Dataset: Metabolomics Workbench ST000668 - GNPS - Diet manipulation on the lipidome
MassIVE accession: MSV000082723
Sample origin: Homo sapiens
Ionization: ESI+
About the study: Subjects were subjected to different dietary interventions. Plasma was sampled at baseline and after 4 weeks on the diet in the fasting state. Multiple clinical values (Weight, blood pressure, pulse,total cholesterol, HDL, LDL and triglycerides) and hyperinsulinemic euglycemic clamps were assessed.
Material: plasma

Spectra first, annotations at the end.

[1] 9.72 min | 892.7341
892.732:100[C57H98NO6+ (precursor)] 871.674:23 597.485:22[C39H65O4+] 821.658:11 595.470:11[C39H63O4+] 875.708:11[C57H95O6+ loss of NH3] 599.499:4 831.709:2 857.695:1 619.525:1 261.220:1[C18H29O+] 577.512:1 337.272:1[C21H37O3+] 795.641:1 593.507:1 889.876:1 810.595:1 573.485:1 571.468:1 243.210:1
[2] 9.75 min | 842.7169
842.718:100[C53H96NO6+ (precursor)] 545.455:25[C35H61O4+] 547.470:13[C35H63O4+] 599.501:11[C39H67O4+] 825.693:11[C53H93O6+ loss of NH3] 816.703:10[C51H94NO6+ loss of C2H2] 597.485:8[C39H65O4+] 571.471:7[C37H63O4+] 573.486:3[C37H65O4+] 519.439:3[C33H59O4+] 828.695:3 543.438:2[C35H59O4+] 521.451:1 807.678:1 601.516:1[C39H69O4+] 799.676:1 261.220:1[C18H29O+] 840.011:1 263.236:1
[3] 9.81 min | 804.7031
804.699:100[C50H94NO6+ (precursor)] 507.437:26 505.414:15[C31H55NO4+•] 522.512:12 509.451:9 601.512:9 547.470:9[C35H63O4+] 545.444:8[C34H59NO4+•] 414.261:7 540.540:7 573.484:7[C37H65O4+] 184.074:6 561.497:6 540.509:3 533.464:3 531.442:3[C34H59O4+] 587.518:3 559.471:3[C36H63O4+] 123.114:3 337.272:3[C21H37O3+] 787.647:2 184.090:2 545.467:2 603.541:2 601.550:2 575.502:2[C37H67O4+] 413.264:2 786.757:2 522.553:2 587.491:1 247.239:1 548.528:1 521.452:1 786.783:1 284.291:1 261.220:1
[4] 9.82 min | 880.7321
571.469:100[C37H63O4+] 868.734:90 573.485:83[C37H65O4+] 597.485:71[C39H65O4+] 880.728:42 851.707:34 599.501:28[C39H67O4+] 833.695:6 261.220:4[C18H29O+] 337.274:3 569.454:3 263.236:3 595.469:3 575.502:3 317.248:2 863.704:2
[5] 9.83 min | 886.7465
886.745:100[C55H100NO7+ (precursor)] 575.501:73[C37H67O4+] 577.516:21[C37H69O4+] 883.744:18 869.717:16[C55H97O7+ loss of NH3] 880.726:7 868.732:7 573.483:5 599.500:4[C39H67O4+] 571.469:4[C37H63O4+] 851.707:4 601.515:3 597.485:3[C39H65O4+] 613.478:3 603.533:2 589.478:1
[6] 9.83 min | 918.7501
918.746:100[C59H100NO6+ (precursor)] 597.485:15[C39H65O4+] 599.500:15[C39H67O4+] 621.484:10[C41H65O4+] 901.724:9[C59H97O6+ loss of NH3] 886.745:6 623.500:5[C41H67O4+] 575.501:5[C37H67O4+] 337.273:2[C21H37O3+] 619.524:2 577.514:2 869.716:2 883.722:1 915.800:1 603.530:1 573.484:1[C37H65O4+] 285.220:1[C20H29O+] 287.236:1[C20H31O+] 617.509:1 601.516:1[C39H69O4+] 335.256:1[C21H35O3+] 269.225:1 267.210:1 571.469:1 203.178:1
[7] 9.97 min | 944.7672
944.762:100[C61H102NO6+ (precursor)] 623.500:15[C41H67O4+] 599.500:11[C39H67O4+] 647.500:6[C43H67O4+] 927.738:6[C61H99O6+ loss of NH3] 597.484:3[C39H65O4+] 337.273:2[C21H37O3+] 625.515:2 649.515:2 941.736:1 909.750:1 621.485:1[C41H65O4+] 287.236:1[C20H31O+] 269.226:1[C20H29+] 645.483:1 203.179:1[C15H23+]
[8] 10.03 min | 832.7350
832.736:100[C52H98NO6+ (precursor)] 806.720:58[C50H96NO6+ loss of C2H2] 535.470:25[C34H63O4+] 561.485:23[C36H65O4+] 547.469:17[C35H63O4+] 509.455:16[C32H61O4+] 533.455:12[C34H61O4+] 573.487:9[C37H65O4+] 806.567:6 575.498:5 507.440:5[C32H59O4+] 601.517:4[C39H69O4+] 587.503:4[C38H67O4+] 521.453:3 589.518:3[C38H69O4+] 815.706:3 563.502:2[C36H67O4+] 559.471:2[C36H63O4+] 549.484:2 184.072:2 537.486:1 603.533:1 263.238:1
[9] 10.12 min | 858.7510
858.749:100[C54H100NO6+ (precursor)] 561.486:43[C36H65O4+] 599.502:25[C39H67O4+] 794.721:13[C49H96NO6+ loss of C5H4] 841.725:12[C54H97O6+ loss of NH3] 521.455:7[C33H61O4+] 549.487:6[C35H65O4+] 495.440:6[C31H59O4+] 577.516:4[C37H69O4+] 559.470:4[C36H63O4+] 573.486:4[C37H65O4+] 587.501:3[C38H67O4+] 563.501:3[C36H67O4+] 585.486:3[C38H65O4+] 523.470:2[C33H63O4+] 601.516:2[C39H69O4+] 575.502:2[C37H67O4+] 823.710:1 856.005:1 263.237:1
[10] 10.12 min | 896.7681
896.761:100[C57H102NO6+ (precursor)] 599.498:90 879.736:86 601.513:62 597.483:55 575.500:16[C37H67O4+] 861.729:13[C57H97O5+ loss of H2O + NH3] 623.501:10[C41H67O4+] 573.485:8[C37H65O4+] 261.221:8[C18H29O+] 625.515:7[C41H69O4+] 893.891:7 337.274:6[C21H37O3+] 863.704:6 263.237:5[C18H31O+] 339.290:5[C21H39O3+] 603.529:5 858.749:4 243.210:3 561.485:3 317.248:2 601.100:2 615.494:2 617.509:2 245.226:2
[11] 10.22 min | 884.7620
884.767:100[C56H102NO6+ (precursor)] 575.501:28[C37H67O4+] 599.501:25[C39H67O4+] 587.502:18[C38H67O4+] 601.516:12[C39H69O4+] 573.486:10[C37H65O4+] 867.740:9[C56H99O6+ loss of NH3] 589.516:8[C38H69O4+] 585.485:4[C38H65O4+] 597.485:4[C39H65O4+] 855.737:2 866.827:2 580.825:2 603.532:2[C39H71O4+] 563.501:2[C36H67O4+] 577.516:1[C37H69O4+] 263.238:1[C18H31O+] 561.485:1[C36H65O4+] 612.884:1 625.517:1[C41H69O4+] 581.833:1 337.273:1 849.729:1 611.500:1 261.221:1 613.517:1 339.289:1 881.939:1 313.273:1 837.730:1
[12] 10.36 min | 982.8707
982.873:100[C63H116NO6+ (precursor)] 601.516:73[C39H69O4+] 599.500:53[C39H67O4+] 102.129:26 603.529:17 881.753:12 625.516:9[C41H69O4+] 577.517:9[C37H69O4+] 575.502:8[C37H67O4+] 898.782:5[C57H104NO6+ loss of C6H12] 597.485:3 339.288:3 863.744:2 263.236:2 337.273:2 265.251:2 627.530:2

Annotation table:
1 (892.7341): Level 3: TG 54:8 | C57H94O6 | [M+NH4]+. Sum composition; the individual chains are not resolved.
2 (842.7169): Composition C53H96NO6+; not identified further. Likely class: Glycerolipids.
3 (804.7031): Formula only (level 4): ion C50H94NO6+; adduct uncertain.
4 (880.7321): Composition C56H98NO6+; not identified further. Likely class: Glycerolipids.
5 (886.7465): Tentative composition C55H100NO7+.
6 (918.7501): triacylglycerol; TG 56:9; C59H96O6; [M+NH4]+.
7 (944.7672): triacylglycerol; TG 58:10; C61H98O6; [M+NH4]+.
8 (832.7350): Composition C52H98NO6+; not identified further. Likely class: Glycerolipids.
9 (858.7510): Composition C54H100NO6+; not identified further. Likely class: Glycerolipids.
10 (896.7681): Precursor ion composition C57H102NO6+; no structure assigned.
11 (884.7620): Likely formula C56H98O6 ([M+NH4]+, ion C56H102NO6+). Likely class: Glycerolipids.
12 (982.8707): Likely formula C63H112O6 ([M+NH4]+, ion C63H116NO6+). Likely class: Glycerolipids.
